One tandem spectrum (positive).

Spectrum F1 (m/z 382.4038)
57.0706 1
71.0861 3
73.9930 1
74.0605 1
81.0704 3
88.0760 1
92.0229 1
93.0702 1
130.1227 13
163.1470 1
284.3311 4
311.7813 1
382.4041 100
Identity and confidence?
Ion formula C25H52NO+; adduct and structure open. Estimated probability 0.99. Retention 14.0 min.
Annotated peaks: m/z 382.4041 precursor | m/z 284.3311 C19H42N+ (C6H10O lost) | m/z 130.1227 C7H16NO+ | m/z 93.0702 C7H9+ | m/z 88.0760 C4H10NO+ | m/z 81.0704 C6H9+ | m/z 74.0605 C3H8NO+ | m/z 71.0861 C5H11+ | m/z 57.0706 C4H9+

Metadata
Source: Homo sapiens
Mass spectrometer: Q-Exactive MS
Study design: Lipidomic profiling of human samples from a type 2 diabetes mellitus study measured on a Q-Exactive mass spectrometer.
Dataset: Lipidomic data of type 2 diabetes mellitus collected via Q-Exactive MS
